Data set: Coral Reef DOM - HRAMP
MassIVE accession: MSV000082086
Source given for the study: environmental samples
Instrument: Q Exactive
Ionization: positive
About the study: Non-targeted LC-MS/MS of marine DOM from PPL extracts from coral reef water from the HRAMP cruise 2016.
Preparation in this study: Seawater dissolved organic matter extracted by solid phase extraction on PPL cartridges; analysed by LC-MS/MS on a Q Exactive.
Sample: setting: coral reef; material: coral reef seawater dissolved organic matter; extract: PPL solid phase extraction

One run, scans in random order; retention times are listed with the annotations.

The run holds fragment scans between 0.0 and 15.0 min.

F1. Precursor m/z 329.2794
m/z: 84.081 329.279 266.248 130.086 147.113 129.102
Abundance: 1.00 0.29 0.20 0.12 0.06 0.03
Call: [M+H]+, C18H36N2O3, CCCCCCCCCCCC(=O)NCCCCC(N)C(=O)O, Lauroyl Lysine [level 2] Chain, branch and double-bond positions are not determined. Compound class: Organic acids and derivatives > Carboxylic acids and derivatives. RT 8.50 min.
Peak assignments: 84.081 = C5H10N+ | 129.102 = C6H13N2O+ | 130.086 = C6H12NO2+ (loss of C12H25NO) | 147.113 = C6H15N2O2+ (loss of C12H22O) | 266.248 = C17H32NO+ (loss of CH5NO2) | 329.279 = C18H37N2O3+ (precursor)

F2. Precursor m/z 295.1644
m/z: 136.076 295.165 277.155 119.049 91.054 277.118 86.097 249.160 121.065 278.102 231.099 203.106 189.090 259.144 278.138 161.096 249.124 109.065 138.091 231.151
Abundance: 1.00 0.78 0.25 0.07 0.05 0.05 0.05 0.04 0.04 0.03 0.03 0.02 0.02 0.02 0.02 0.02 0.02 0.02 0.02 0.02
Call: Level 3: C15H22N2O4 | [M+H]+ | H-Tyr-Ile-OH or isomer | CCC(C)C(NC(=O)C(N)Cc1ccc(O)cc1)C(=O)O Could also be H-Tyr-Leu-OH (CC(C)CC(NC(=O)C(N)Cc1ccc(O)cc1)C(=O)O). (Organic acids and derivatives / Carboxylic acids and derivatives). RT 3.31 min.
Peak assignments: 86.097 = C5H12N+ | 91.054 = C7H7+ | 119.049 = C8H7O+ (loss of C7H16N2O3) | 121.065 = C8H9O+ (loss of C7H14N2O3) | 136.076 = C8H10NO+ (loss of C7H13NO3) | 249.160 = C14H21N2O2+ (loss of CH2O2) | 278.138 = C15H20NO4+ (loss of NH3) | 295.165 = C15H23N2O4+ (precursor)

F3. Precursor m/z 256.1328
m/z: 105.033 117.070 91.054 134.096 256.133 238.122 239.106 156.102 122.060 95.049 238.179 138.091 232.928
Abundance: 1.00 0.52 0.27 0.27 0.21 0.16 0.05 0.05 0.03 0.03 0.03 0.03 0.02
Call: C16H17NO2, seen as [M+H]+. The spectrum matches N-Benzoyl-L-phenylalaninol, O=C(NC(CO)Cc1ccccc1)c1ccccc1 (MSI level 2). Compound class: Benzenoids / Benzene and substituted derivatives. RT 6.88 min.
Peak assignments: 91.054 = C7H7+ benzyl/tropylium | 95.049 = C6H7O+ (loss of C10H11NO) | 105.033 = C7H5O+ benzoyl | 117.070 = C9H9+ (loss of C7H9NO2) | 122.060 = C7H8NO+ from *NC(=O)c1ccccc1 | 134.096 = C9H12N+ (loss of C7H6O2) | 238.122 = C16H16NO+ (loss of H2O) | 239.106 = C16H15O2+ (loss of NH3) | 256.133 = C16H18NO2+ (precursor)

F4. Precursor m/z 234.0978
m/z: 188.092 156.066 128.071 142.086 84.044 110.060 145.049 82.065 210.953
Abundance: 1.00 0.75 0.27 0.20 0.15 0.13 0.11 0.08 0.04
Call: Level 3: C9H15NO6 | [M+H]+ | CC(C)C(NC(CC(=O)O)C(=O)O)C(=O)O or isomer. RT 0.88 min.
Peak assignments: 82.065 = C5H8N+ (loss of C4H8O6) | 128.071 = C6H10NO2+ (loss of C3H6O4) | 142.086 = C7H12NO2+ (loss of C2H4O4) | 188.092 = C8H14NO4+ (loss of CH2O2)

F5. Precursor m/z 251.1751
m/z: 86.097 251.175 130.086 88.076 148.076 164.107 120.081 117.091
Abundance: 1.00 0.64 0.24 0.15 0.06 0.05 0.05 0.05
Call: [M+H]+ of Lidocaine-N-Oxide (C14H22N2O2); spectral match. CC[N+]([O-])(CC)CC(=O)Nc1c(C)cccc1C. Compound class: Carboxylic acids and derivatives. RT 4.60 min.
Peak assignments: 86.097 = C5H12N+ (loss of C9H11NO2) | 88.076 = C4H10NO+ from *[N+]([O-])(CC)CC | 120.081 = C8H10N+ from *Nc1c(C)cccc1C | 130.086 = C6H12NO2+ from *C(=O)C[N+]([O-])(CC)CC | 148.076 = C9H10NO+ from *C(=O)Nc1c(C)cccc1C | 164.107 = C10H14NO+ from *CC(=O)Nc1c(C)cccc1C | 251.175 = C14H23N2O2+ (precursor)

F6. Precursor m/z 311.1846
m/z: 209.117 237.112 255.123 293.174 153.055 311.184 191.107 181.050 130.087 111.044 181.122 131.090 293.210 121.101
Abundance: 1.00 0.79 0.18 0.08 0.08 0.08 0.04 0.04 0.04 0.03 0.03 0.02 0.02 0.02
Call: Neutral formula C18H26NO2 ([M+Na]+); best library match pranolium, SMILES c1ccc2ccccc2c1OCC(O)C[N+](C)(C)C(C)C. Class: Benzenoids > Naphthalenes. RT 9.27 min.
Peak assignments: 111.044 = C6H7O2+ | 181.122 = C11H17O2+ (loss of C7H9NNa) | 191.107 = C12H15O2+ (loss of C6H11NNa) | 209.117 = C13H16NNa+• | 237.112 = C14H16NNaO+• | 255.123 = C14H18NNaO2+• | 311.184 = C18H26NNaO2+ (precursor)

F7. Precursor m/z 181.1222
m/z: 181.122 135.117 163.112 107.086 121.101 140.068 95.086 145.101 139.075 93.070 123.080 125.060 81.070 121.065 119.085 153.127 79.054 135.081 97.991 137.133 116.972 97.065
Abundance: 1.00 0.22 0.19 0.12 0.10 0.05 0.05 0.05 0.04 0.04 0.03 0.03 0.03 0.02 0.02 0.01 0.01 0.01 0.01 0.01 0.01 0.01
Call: [M+H]+, C11H16O2, CC1(C)CCCC2(C)OC(=O)C=C12, Dihydroactinidiolide [level 2]. Belongs to Organoheterocyclic compounds / Benzofurans. RT 7.88 min.
Peak assignments: 79.054 = C6H7+ (loss of C5H10O2) | 81.070 = C6H9+ (loss of C5H8O2) | 93.070 = C7H9+ (loss of C4H8O2) | 95.086 = C7H11+ (loss of C4H6O2) | 97.065 = C6H9O+ (loss of C5H8O) | 107.086 = C8H11+ (loss of C3H6O2) | 119.085 = C9H11+ (loss of C2H6O2) | 121.065 = C8H9O+ (loss of C3H8O) | 121.101 = C9H13+ (loss of C2H4O2) | 123.080 = C8H11O+ (loss of C3H6O) | 125.060 = C7H9O2+ (loss of C4H8) | 135.117 = C10H15+ (loss of CH2O2) | 137.133 = C10H17+ (loss of CO2) | 139.075 = C8H11O2+ (loss of C3H6) | 145.101 = C11H13+ (loss of 2 H2O) | 153.127 = C10H17O+ (loss of CO) | 163.112 = C11H15O+ (loss of H2O) | 181.122 = C11H17O2+ (precursor)
